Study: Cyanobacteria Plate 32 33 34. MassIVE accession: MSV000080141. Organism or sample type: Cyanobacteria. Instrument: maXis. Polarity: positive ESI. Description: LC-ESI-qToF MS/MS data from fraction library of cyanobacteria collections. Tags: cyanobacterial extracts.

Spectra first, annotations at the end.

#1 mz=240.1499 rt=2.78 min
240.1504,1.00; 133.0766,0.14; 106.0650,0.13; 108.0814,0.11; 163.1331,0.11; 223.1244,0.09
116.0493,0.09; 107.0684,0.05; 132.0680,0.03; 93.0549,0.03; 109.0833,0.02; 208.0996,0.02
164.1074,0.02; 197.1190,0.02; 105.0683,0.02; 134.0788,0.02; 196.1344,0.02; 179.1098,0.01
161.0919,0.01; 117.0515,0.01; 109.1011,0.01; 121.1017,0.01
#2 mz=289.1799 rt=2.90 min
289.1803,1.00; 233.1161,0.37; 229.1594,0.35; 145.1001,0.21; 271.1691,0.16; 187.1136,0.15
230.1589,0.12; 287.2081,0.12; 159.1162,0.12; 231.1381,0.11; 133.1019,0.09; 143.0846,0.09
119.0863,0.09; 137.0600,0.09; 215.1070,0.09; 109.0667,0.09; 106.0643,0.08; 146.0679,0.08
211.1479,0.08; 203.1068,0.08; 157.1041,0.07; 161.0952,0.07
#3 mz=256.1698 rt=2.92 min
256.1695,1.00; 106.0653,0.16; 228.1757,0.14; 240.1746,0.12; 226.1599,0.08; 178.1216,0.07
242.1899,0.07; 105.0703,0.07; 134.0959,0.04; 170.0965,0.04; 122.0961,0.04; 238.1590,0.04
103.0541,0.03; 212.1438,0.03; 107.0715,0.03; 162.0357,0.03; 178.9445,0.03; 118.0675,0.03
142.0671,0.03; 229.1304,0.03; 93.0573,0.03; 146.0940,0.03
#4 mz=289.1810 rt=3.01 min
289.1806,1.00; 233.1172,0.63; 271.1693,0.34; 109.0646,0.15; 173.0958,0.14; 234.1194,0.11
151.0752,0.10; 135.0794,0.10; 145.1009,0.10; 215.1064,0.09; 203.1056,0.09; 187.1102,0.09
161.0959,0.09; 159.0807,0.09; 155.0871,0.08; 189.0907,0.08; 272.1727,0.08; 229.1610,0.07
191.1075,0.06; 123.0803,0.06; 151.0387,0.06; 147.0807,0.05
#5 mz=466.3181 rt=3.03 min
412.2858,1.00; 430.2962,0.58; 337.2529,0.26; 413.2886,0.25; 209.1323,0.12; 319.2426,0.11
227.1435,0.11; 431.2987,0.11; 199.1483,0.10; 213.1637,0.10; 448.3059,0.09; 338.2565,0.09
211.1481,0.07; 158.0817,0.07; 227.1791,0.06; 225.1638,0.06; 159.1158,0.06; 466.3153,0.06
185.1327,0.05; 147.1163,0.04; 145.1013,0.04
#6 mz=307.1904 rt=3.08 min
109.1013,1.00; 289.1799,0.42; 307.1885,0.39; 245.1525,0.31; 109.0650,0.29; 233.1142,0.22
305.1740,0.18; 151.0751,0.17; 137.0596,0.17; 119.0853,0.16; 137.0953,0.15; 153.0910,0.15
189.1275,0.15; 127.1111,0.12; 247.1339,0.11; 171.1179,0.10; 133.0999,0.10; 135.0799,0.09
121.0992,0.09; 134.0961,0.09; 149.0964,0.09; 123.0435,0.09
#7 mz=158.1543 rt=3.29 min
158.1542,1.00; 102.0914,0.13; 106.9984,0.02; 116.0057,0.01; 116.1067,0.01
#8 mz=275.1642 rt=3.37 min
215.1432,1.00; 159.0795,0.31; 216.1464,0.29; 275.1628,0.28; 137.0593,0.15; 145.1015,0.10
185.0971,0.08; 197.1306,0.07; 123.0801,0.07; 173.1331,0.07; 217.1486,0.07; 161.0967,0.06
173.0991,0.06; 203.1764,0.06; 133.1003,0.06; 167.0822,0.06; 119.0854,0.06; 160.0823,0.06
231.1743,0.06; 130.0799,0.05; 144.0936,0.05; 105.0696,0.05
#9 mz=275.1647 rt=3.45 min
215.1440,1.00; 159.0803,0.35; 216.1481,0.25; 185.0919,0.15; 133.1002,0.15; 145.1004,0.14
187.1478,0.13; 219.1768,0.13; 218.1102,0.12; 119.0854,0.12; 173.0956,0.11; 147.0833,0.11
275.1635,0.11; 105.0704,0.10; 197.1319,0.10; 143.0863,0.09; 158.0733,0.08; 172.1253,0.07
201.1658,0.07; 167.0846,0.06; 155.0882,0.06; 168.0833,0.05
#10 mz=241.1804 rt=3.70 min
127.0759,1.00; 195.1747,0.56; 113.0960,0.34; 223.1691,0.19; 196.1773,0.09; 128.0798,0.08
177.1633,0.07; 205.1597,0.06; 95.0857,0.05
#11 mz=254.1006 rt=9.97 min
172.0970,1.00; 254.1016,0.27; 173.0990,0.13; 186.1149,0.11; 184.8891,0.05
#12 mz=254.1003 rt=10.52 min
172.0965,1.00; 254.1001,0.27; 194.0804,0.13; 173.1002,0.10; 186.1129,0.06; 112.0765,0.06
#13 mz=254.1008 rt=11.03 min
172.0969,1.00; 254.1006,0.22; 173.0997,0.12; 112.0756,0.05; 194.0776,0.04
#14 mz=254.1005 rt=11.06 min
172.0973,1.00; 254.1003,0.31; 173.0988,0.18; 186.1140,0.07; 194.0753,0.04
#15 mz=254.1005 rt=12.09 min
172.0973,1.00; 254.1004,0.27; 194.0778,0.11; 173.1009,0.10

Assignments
1 (240.1499): Ditolylguanidine, Cc1ccccc1N=C(N)Nc1ccccc1C; C15H17N3, [M+H]+. No standard was run. Likely class: Benzene and substituted derivatives.
Peak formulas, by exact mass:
- m/z 240.1504 C15H18N3+ (precursor)
- m/z 208.0996 C14H12N2+•
- m/z 197.1190 C14H15N+•
- m/z 133.0766 C8H9N2+ (*C(N)=Nc1ccccc1C)
- m/z 132.0680 C8H8N2+•
- m/z 121.1017 C9H13+
- m/z 116.0493 C8H6N+
- m/z 109.1011 C8H13+
- m/z 108.0814 C7H10N+ (*Nc1ccccc1C)
- m/z 106.0650 C7H8N+ (*Nc1ccccc1C)
Structure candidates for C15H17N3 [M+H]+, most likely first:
- Ditolylguanidine, Cc1ccccc1N=C(N)Nc1ccccc1C 0.98
- something else 0.02
2 (289.1799): Ion formula C18H25O3+; adduct and structure open.
Peak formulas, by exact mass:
- m/z 289.1803 C18H25O3+ (precursor)
- m/z 271.1691 C18H23O2+
- m/z 233.1161 C14H17O3+
- m/z 231.1381 C15H19O2+
- m/z 229.1594 C16H21O+
- m/z 215.1070 C14H15O2+
- m/z 211.1479 C16H19+
- m/z 203.1068 C13H15O2+
- m/z 161.0952 C11H13O+
- m/z 159.1162 C12H15+
- m/z 145.1001 C11H13+
- m/z 143.0846 C11H11+
- m/z 137.0600 C8H9O2+
- m/z 133.1019 C10H13+
- m/z 119.0863 C9H11+
3 (256.1698): Ion formula C17H22NO+; adduct and structure open.
Peak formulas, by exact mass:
- m/z 256.1695 C17H22NO+ (precursor)
- m/z 238.1590 C17H20N+
- m/z 228.1757 C16H22N+
- m/z 226.1599 C16H20N+
- m/z 212.1438 C15H18N+
- m/z 178.1216 C11H16NO+
- m/z 170.0965 C12H12N+
- m/z 134.0959 C9H12N+
- m/z 122.0961 C8H12N+
- m/z 106.0653 C7H8N+
- m/z 105.0703 C8H9+
- m/z 103.0541 C8H7+
- m/z 93.0573 C6H7N+•
4 (289.1810): Ion formula C18H25O3+; adduct and structure open.
Peak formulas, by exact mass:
- m/z 289.1806 C18H25O3+ (precursor)
- m/z 271.1693 C18H23O2+
- m/z 233.1172 C14H17O3+
- m/z 215.1064 C14H15O2+
- m/z 203.1056 C13H15O2+
- m/z 191.1075 C12H15O2+
- m/z 189.0907 C12H13O2+
- m/z 173.0958 C12H13O+
- m/z 161.0959 C11H13O+
- m/z 159.0807 C11H11O+
- m/z 151.0752 C9H11O2+
- m/z 151.0387 C8H7O3+
- m/z 147.0807 C10H11O+
- m/z 145.1009 C11H13+
- m/z 135.0794 C9H11O+
- m/z 123.0803 C8H11O+
- m/z 109.0646 C7H9O+
5 (466.3181): glycocholic acid, C26H43NO6, [M+H]+, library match (level 2). SMILES C12(C)CCC(O)CC1CC(O)C1C2CC(O)C2(C)C(C(C)CCC(O)=NCC(=O)O)CCC12. Compound class: Lipids and lipid-like molecules > Steroids and steroid derivatives.
Peak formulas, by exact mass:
- m/z 466.3153 C26H44NO6+ (precursor)
- m/z 448.3059 C26H42NO5+
- m/z 430.2962 C26H40NO4+
- m/z 412.2858 C26H38NO3+
- m/z 337.2529 C24H33O+
- m/z 319.2426 C24H31+
- m/z 227.1791 C17H23+
- m/z 227.1435 C16H19O+
- m/z 225.1638 C17H21+
- m/z 213.1637 C16H21+
- m/z 211.1481 C16H19+
- m/z 209.1323 C16H17+
- m/z 199.1483 C15H19+
- m/z 185.1327 C14H17+
- m/z 159.1158 C12H15+
- m/z 158.0817 C7H12NO3+ (*C(C)CCC(O)=NCC(=O)O)
6 (307.1904): Ion formula C18H27O4+; adduct and structure open.
Peak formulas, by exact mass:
- m/z 307.1885 C18H27O4+ (precursor)
- m/z 289.1799 C18H25O3+
- m/z 247.1339 C15H19O3+
- m/z 245.1525 C16H21O2+
- m/z 189.1275 C13H17O+
- m/z 171.1179 C13H15+
- m/z 153.0910 C9H13O2+
- m/z 151.0751 C9H11O2+
- m/z 149.0964 C10H13O+
- m/z 137.0953 C9H13O+
- m/z 137.0596 C8H9O2+
- m/z 135.0799 C9H11O+
- m/z 127.1111 C8H15O+
- m/z 123.0435 C7H7O2+
- m/z 119.0853 C9H11+
- m/z 109.1013 C8H13+
- m/z 109.0650 C7H9O+
7 (158.1543): Ion C9H20NO+, likely [M+H]+ of C9H19NO; structure open.
Peak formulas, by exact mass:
- m/z 158.1542 C9H20NO+ (precursor)
- m/z 116.1067 C6H14NO+
- m/z 102.0914 C5H12NO+
Structure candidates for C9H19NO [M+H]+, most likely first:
- N-(2-methylpropyl)pentanamide, CCCCC(=O)NCC(C)C 0.06
- N,N-dibutylformamide, CCCCN(C=O)CCCC 0.03
- 3-methyl-N-(2-methylpropyl)butanamide, CC(C)CNC(=O)CC(C)C 0.03
- something else 0.88
8 (275.1642): Ion formula C17H23O3+; adduct and structure open.
Peak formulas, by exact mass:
- m/z 275.1628 C17H23O3+ (precursor)
- m/z 231.1743 C16H23O+
- m/z 215.1432 C15H19O+
- m/z 185.0971 C13H13O+
- m/z 173.1331 C13H17+
- m/z 161.0967 C11H13O+
- m/z 159.0795 C11H11O+
- m/z 145.1015 C11H13+
- m/z 137.0593 C8H9O2+
- m/z 133.1003 C10H13+
- m/z 123.0801 C8H11O+
- m/z 119.0854 C9H11+
- m/z 105.0696 C8H9+
9 (275.1647): Ion formula C17H23O3+; adduct and structure open.
Peak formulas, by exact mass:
- m/z 275.1635 C17H23O3+ (precursor)
- m/z 215.1440 C15H19O+
- m/z 197.1319 C15H17+
- m/z 187.1478 C14H19+
- m/z 173.0956 C12H13O+
- m/z 159.0803 C11H11O+
- m/z 145.1004 C11H13+
- m/z 143.0863 C11H11+
- m/z 133.1002 C10H13+
- m/z 119.0854 C9H11+
- m/z 105.0704 C8H9+
10 (241.1804): Tentative composition C14H25O3+.
Peak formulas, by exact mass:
- m/z 223.1691 C14H23O2+
- m/z 205.1597 C14H21O+
- m/z 195.1747 C13H23O+
- m/z 177.1633 C13H21+
- m/z 127.0759 C7H11O2+
- m/z 113.0960 C7H13O+
- m/z 95.0857 C7H11+
11 (254.1006): Ion C10H17NNaO5+, likely [M+Na]+ of C10H17NO5; structure open. Likely class: Carboxylic acids and derivatives.
Peak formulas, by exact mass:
- m/z 254.1016 C10H17NNaO5+ (precursor)
- m/z 172.0970 C8H14NO3+
Structure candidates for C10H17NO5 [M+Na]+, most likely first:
- 2-[acetyl(2-acetyloxyethyl)amino]ethyl acetate, CC(=O)OCCN(CCOC(C)=O)C(C)=O 0.42
- (2-acetamido-3-acetyloxybutyl) acetate, CC(=O)NC(COC(C)=O)C(C)OC(C)=O 0.04
- CC(=O)OCC(COC(C)=O)N(C)C(C)=O (in silico) 0.03
- something else 0.51
12 (254.1003): Ion C10H17NNaO5+, likely [M+Na]+ of C10H17NO5; structure open. Likely class: Carboxylic acids and derivatives.
Peak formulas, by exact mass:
- m/z 254.1001 C10H17NNaO5+ (precursor)
- m/z 194.0804 C10H12NO3+
- m/z 186.1129 C9H16NO3+
- m/z 172.0965 C8H14NO3+
- m/z 112.0765 C6H10NO+
Structure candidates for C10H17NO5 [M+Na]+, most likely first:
- 2-[acetyl(2-acetyloxyethyl)amino]ethyl acetate, CC(=O)OCCN(CCOC(C)=O)C(C)=O 0.42
- (2-acetamido-3-acetyloxybutyl) acetate, CC(=O)NC(COC(C)=O)C(C)OC(C)=O 0.04
- CC(=O)OCC(COC(C)=O)N(C)C(C)=O (in silico) 0.03
- something else 0.51
13 (254.1008): Ion C10H17NNaO5+, likely [M+Na]+ of C10H17NO5; structure open. Likely class: Carboxylic acids and derivatives.
Peak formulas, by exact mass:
- m/z 254.1006 C10H17NNaO5+ (precursor)
- m/z 194.0776 C8H13NNaO3+
- m/z 172.0969 C8H14NO3+
- m/z 112.0756 C6H10NO+
Structure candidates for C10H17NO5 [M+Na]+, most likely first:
- 2-[acetyl(2-acetyloxyethyl)amino]ethyl acetate, CC(=O)OCCN(CCOC(C)=O)C(C)=O 0.42
- (2-acetamido-3-acetyloxybutyl) acetate, CC(=O)NC(COC(C)=O)C(C)OC(C)=O 0.04
- CC(=O)OCC(COC(C)=O)N(C)C(C)=O (in silico) 0.03
- something else 0.51
14 (254.1005): Ion C10H17NNaO5+, likely [M+Na]+ of C10H17NO5; structure open. Likely class: Carboxylic acids and derivatives.
Peak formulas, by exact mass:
- m/z 254.1003 C10H17NNaO5+ (precursor)
- m/z 172.0973 C8H14NO3+
Structure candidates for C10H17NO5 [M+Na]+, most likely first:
- 2-[acetyl(2-acetyloxyethyl)amino]ethyl acetate, CC(=O)OCCN(CCOC(C)=O)C(C)=O 0.42
- (2-acetamido-3-acetyloxybutyl) acetate, CC(=O)NC(COC(C)=O)C(C)OC(C)=O 0.04
- CC(=O)OCC(COC(C)=O)N(C)C(C)=O (in silico) 0.03
- something else 0.51
15 (254.1005): Ion C10H17NNaO5+, likely [M+Na]+ of C10H17NO5; structure open. Likely class: Carboxylic acids and derivatives.
Peak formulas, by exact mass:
- m/z 254.1004 C10H17NNaO5+ (precursor)
- m/z 194.0778 C8H13NNaO3+
- m/z 172.0973 C8H14NO3+
Structure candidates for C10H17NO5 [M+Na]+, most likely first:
- 2-[acetyl(2-acetyloxyethyl)amino]ethyl acetate, CC(=O)OCCN(CCOC(C)=O)C(C)=O 0.42
- (2-acetamido-3-acetyloxybutyl) acetate, CC(=O)NC(COC(C)=O)C(C)OC(C)=O 0.04
- CC(=O)OCC(COC(C)=O)N(C)C(C)=O (in silico) 0.03
- something else 0.51
